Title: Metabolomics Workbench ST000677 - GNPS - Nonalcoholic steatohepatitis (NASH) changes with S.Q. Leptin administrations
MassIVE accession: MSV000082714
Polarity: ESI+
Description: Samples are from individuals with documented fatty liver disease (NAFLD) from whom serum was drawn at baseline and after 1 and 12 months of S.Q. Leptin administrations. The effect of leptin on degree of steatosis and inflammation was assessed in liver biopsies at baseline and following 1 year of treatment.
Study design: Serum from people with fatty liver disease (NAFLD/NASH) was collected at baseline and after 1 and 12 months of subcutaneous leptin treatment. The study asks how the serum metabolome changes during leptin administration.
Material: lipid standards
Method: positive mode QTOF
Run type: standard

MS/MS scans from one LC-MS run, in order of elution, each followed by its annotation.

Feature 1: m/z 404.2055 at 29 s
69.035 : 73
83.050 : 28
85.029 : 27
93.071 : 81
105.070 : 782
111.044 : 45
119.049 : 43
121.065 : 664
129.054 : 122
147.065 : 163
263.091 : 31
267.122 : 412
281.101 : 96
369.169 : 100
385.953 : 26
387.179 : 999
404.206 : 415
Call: Likely formula C22H26O6 ([M+NH4]+, ion C22H30NO6+).
Assigned peaks: 93.071 C7H9+; 105.070 C8H9+; 111.044 C6H7O2+; 119.049 C8H7O+; 121.065 C8H9O+; 129.054 C6H9O3+; 147.065 C6H11O4+; 267.122 C14H19O5+; 281.101 C14H17O6+; 369.169 C22H25O5+; 387.179 C22H27O6+; 404.206 C22H30NO6+ (precursor)
Possible structures for C22H26O6 [M+NH4]+ (probability): Cc1ccc(C2OC3COC(c4ccc(C)cc4)OC3C(C(O)CO)O2)cc1 (0.47); Cc1cccc(C2OC3COC(c4cccc(C)c4)OC3C(C(O)CO)O2)c1 (0.06); Cc1ccccc1C1OC2COC(c3ccccc3C)OC2C(C(O)CO)O1 (0.05); Cc1ccc(C2OCC(C3OC(c4ccc(C)cc4)OC3C(O)CO)O2)cc1 (0.04); none of these (0.38)

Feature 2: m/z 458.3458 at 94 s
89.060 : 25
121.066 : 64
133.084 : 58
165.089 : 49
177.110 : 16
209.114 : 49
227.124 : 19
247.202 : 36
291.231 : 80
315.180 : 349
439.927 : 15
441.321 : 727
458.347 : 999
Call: Likely formula C25H44O6 ([M+NH4]+, ion C25H48NO6+).
Assigned peaks: 121.066 C8H9O+; 165.089 C10H13O2+; 315.180 C16H27O6+; 441.321 C25H45O6+; 458.347 C25H48NO6+ (precursor)
Possible structures for C25H44O6 [M+NH4]+ (probability): CCCCCCC(C)(C)c1ccc(OCCOCCOCCOCCOCCO)cc1 (0.50); CCCCCCCCCc1ccc(OCCOCCOCCOCCOCCO)cc1 (0.06); CCC(C)CCC(CC)c1ccc(OCCOCCOCCOCCOCCO)cc1 (0.04); CCCCCC(C)(CC)c1ccc(OCCOCCOCCOCCOCCO)cc1 (0.04); none of these (0.36)

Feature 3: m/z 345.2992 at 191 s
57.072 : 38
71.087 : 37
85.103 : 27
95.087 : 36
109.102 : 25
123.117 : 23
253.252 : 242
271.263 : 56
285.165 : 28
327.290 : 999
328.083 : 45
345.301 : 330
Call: Composition C20H41O4+; not identified further. Class: Glycerolipids.
Assigned peaks: 253.252 C17H33O+; 271.263 C17H35O2+; 327.290 C20H39O3+; 345.301 C20H41O4+ (precursor)

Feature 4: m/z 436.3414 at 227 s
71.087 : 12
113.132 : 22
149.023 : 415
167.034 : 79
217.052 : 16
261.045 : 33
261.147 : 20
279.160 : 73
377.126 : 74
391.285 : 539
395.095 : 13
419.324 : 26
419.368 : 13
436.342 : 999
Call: Likely formula C26H42O4 ([M+NH4]+, ion C26H46NO4+). Class: Benzene and substituted derivatives.
Assigned peaks: 113.132 C8H17+; 149.023 C8H5O3+; 167.034 C8H7O4+; 279.160 C16H23O4+; 391.285 C24H39O4+; 436.342 C26H46NO4+ (precursor)

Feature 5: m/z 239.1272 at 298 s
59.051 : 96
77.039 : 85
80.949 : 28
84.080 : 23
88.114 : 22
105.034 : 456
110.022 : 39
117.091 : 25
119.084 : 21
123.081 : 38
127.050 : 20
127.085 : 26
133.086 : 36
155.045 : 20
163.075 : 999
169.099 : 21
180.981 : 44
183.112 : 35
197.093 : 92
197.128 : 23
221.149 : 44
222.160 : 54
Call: Likely formula C13H18O4 ([M+H]+, ion C13H19O4+).
Assigned peaks: 77.039 C6H5+; 105.034 C7H5O+; 163.075 C10H11O2+
Possible structures for C13H18O4 [M+H]+ (probability): 1-(2-hydroxypropoxy)propan-2-yl benzoate, CC(O)COCC(C)OC(=O)c1ccccc1 (0.30); 3-(3-hydroxypropoxy)propyl benzoate, O=C(OCCCOCCCO)c1ccccc1 (0.12); 2-(2-hydroxypropoxy)propyl benzoate, CC(O)COC(C)COC(=O)c1ccccc1 (0.06); 1-(1-hydroxypropan-2-yloxy)propan-2-yl benzoate, CC(CO)OCC(C)OC(=O)c1ccccc1 (0.06); 2-(1-hydroxypropan-2-yloxy)propyl benzoate, CC(CO)OC(C)COC(=O)c1ccccc1 (0.03); none of these (0.43)

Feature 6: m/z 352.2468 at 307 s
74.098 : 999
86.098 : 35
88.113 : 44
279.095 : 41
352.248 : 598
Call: Composition C20H34NO4+; not identified further.
Assigned peaks: 74.098 C4H12N+; 88.113 C5H14N+; 352.248 C20H34NO4+ (precursor)

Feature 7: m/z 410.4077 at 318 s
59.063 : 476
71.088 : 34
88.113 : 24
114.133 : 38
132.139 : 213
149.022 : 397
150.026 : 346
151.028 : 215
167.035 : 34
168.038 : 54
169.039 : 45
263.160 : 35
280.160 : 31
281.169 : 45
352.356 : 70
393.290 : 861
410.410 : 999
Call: Unassigned.

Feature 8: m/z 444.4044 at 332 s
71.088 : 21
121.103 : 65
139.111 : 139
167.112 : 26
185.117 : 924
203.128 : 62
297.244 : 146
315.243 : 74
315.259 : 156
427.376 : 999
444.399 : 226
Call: Likely formula C26H50O4 ([M+NH4]+, ion C26H54NO4+).
Assigned peaks: 139.111 C9H15O+; 185.117 C10H17O3+; 203.128 C10H19O4+; 427.376 C26H51O4+; 444.399 C26H54NO4+ (precursor)
Possible structures for C26H50O4 [M+NH4]+ (probability): Dioctyl sebacate, CCCCCCCCOC(=O)CCCCCCCCC(=O)OCCCCCCCC (0.30); bis (2ethylhexyl) sebacate, CCCCC(CC)COC(=O)CCCCCCCCC(=O)OCC(CC)CCCC (0.09); bis(6-methylheptyl) decanedioate, CC(C)CCCCCOC(=O)CCCCCCCCC(=O)OCCCCCC(C)C (0.07); none of these (0.54)

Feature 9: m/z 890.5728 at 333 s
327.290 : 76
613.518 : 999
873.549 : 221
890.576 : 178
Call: Likely formula C46H81O13P ([M+NH4]+, ion C46H85NO13P+).
Assigned peaks: 327.290 C20H39O3+; 613.518 C40H69O4+; 873.549 C46H82O13P+; 890.576 C46H85NO13P+ (precursor)

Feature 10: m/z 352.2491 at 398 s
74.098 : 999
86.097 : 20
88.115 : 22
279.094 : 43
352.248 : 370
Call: Composition C20H34NO4+; not identified further.
Assigned peaks: 74.098 C4H12N+; 352.248 C20H34NO4+ (precursor)

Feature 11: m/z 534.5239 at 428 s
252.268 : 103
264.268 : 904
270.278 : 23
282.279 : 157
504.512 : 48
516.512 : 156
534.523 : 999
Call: Composition C35H68NO2+; not identified further.
Assigned peaks: 252.268 C17H34N+; 264.268 C18H34N+; 282.279 C18H36NO+; 504.512 C34H66NO+; 516.512 C35H66NO+; 534.523 C35H68NO2+ (precursor)

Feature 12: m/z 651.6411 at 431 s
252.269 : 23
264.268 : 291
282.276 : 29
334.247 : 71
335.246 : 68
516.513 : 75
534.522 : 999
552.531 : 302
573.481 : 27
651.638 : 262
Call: [M+NH4]+ of Cer 41:2;O2, C41H79NO3.
Assigned peaks: 264.268 C18H34N+; 534.522 C35H68NO2+; 552.531 C35H70NO3+; 651.638 C41H83N2O3+ (precursor)

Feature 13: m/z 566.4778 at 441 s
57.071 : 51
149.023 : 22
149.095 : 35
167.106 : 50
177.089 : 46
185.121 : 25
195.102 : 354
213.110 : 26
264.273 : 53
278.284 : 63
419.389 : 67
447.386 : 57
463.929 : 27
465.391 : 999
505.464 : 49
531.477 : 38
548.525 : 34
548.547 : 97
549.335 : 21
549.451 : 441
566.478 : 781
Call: Ion C34H64NO5+; neutral C34H60O5, RDBE 5; structure open.
Assigned peaks: 167.106 C10H15O2+; 177.089 C11H13O2+; 195.102 C11H15O3+; 278.284 C19H36N+; 419.389 C28H51O2+; 465.391 C29H53O4+; 505.464 C33H61O3+; 549.451 C34H61O5+; 566.478 C34H64NO5+ (precursor)

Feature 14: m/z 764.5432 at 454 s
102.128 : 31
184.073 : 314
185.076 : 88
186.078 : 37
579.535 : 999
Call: phosphatidylserine; PS 34:0; C40H78NO10P; [M+H]+.
Assigned peaks: 579.535 C37H71O4+

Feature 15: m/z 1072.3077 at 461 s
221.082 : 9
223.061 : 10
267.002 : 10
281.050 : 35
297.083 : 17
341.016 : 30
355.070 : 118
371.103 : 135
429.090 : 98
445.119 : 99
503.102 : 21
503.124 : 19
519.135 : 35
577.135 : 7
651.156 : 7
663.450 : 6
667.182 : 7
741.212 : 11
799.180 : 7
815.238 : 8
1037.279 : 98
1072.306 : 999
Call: Not annotated.

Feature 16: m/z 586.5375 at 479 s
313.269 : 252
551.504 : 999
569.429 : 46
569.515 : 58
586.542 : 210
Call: Likely formula C35H68O5 ([M+NH4]+, ion C35H72NO5+). Class: Glycerolipids.
Assigned peaks: 551.504 C35H67O4+; 569.515 C35H69O5+; 586.542 C35H72NO5+ (precursor)

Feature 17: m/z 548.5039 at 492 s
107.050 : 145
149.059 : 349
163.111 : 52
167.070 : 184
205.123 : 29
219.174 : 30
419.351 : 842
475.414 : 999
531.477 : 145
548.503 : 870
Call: Composition C35H66NO3+; not identified further. Class: Fatty Acyls.
Assigned peaks: 107.050 C7H7O+; 149.059 C9H9O2+; 163.111 C11H15O+; 167.070 C9H11O3+; 419.351 C27H47O3+; 475.414 C31H55O3+; 531.477 C35H63O3+; 548.503 C35H66NO3+ (precursor)

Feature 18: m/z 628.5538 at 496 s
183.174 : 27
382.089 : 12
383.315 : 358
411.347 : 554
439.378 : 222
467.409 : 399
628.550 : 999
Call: Level 3: TG 34:0 | C37H70O6 | [M+NH4]+.
Assigned peaks: 183.174 C12H23O+; 383.315 C23H43O4+; 411.347 C25H47O4+; 439.378 C27H51O4+; 467.409 C29H55O4+; 628.550 C37H74NO6+ (precursor)

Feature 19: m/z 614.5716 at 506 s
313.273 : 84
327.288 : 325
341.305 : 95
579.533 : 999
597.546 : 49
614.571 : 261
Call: [M+NH4]+ of DG 17:0_17:0, C37H72O5 (rule-based lipid annotation). The spectrum gives chain length, not branching or attachment site.
Assigned peaks: 313.273 C19H37O3+; 327.288 C20H39O3+; 341.305 C21H41O3+; 579.533 C37H71O4+; 597.546 C37H73O5+; 614.571 C37H76NO5+ (precursor)

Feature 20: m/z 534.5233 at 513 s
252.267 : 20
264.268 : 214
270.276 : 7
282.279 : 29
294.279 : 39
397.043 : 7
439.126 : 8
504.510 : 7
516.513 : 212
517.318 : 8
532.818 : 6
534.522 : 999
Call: Fragments are those of a ceramide. Mass fits Cer 18:1;O2/17:0, C35H69NO3, as [M+H-H2O]+.
Assigned peaks: 252.267 C17H34N+; 264.268 C18H34N+; 282.279 C18H36NO+; 294.279 C19H36NO+; 516.513 C35H66NO+; 534.522 C35H68NO2+ (precursor)

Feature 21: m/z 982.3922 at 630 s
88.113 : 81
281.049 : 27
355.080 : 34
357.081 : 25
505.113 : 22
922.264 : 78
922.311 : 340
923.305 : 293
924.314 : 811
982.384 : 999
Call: Not annotated.

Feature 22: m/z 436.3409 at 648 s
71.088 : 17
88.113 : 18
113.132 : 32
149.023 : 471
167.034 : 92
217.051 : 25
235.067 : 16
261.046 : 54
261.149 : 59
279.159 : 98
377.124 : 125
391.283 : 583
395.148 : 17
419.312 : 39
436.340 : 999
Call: Likely formula C26H42O4 ([M+NH4]+, ion C26H46NO4+).
Assigned peaks: 113.132 C8H17+; 149.023 C8H5O3+; 167.034 C8H7O4+; 279.159 C16H23O4+; 391.283 C24H39O4+; 419.312 C26H43O4+; 436.340 C26H46NO4+ (precursor)

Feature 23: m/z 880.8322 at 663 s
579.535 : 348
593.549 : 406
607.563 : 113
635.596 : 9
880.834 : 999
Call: Likely formula C55H106O6 ([M+NH4]+, ion C55H110NO6+).
Assigned peaks: 579.535 C37H71O4+; 593.549 C38H73O4+; 607.563 C39H75O4+; 880.834 C55H110NO6+ (precursor)

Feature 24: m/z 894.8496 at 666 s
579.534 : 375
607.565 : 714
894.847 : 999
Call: Likely formula C56H108O6 ([M+NH4]+, ion C56H112NO6+).
Assigned peaks: 579.534 C37H71O4+; 607.565 C39H75O4+; 894.847 C56H112NO6+ (precursor)

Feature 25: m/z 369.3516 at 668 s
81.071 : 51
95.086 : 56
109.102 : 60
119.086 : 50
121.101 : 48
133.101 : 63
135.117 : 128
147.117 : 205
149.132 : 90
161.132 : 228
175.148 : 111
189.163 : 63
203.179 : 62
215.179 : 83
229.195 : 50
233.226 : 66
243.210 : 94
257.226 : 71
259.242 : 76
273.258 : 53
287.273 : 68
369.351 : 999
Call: Composition C27H45+; not identified further. Class: Steroids and steroid derivatives.
Assigned peaks: 95.086 C7H11+; 109.102 C8H13+; 119.086 C9H11+; 121.101 C9H13+; 133.101 C10H13+; 135.117 C10H15+; 147.117 C11H15+; 149.132 C11H17+; 161.132 C12H17+; 175.148 C13H19+; 189.163 C14H21+; 203.179 C15H23+; 215.179 C16H23+; 229.195 C17H25+; 233.226 C17H29+; 243.210 C18H27+; 257.226 C19H29+; 259.242 C19H31+; 273.258 C20H33+; 287.273 C21H35+; 369.351 C27H45+ (precursor)

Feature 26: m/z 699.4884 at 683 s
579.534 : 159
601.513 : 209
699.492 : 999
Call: Likely formula C37H73O8P ([M+Na]+, ion C37H73NaO8P+).
Assigned peaks: 579.534 C35H72NaO4+; 601.513 C37H70NaO4+; 699.492 C37H73NaO8P+ (precursor)
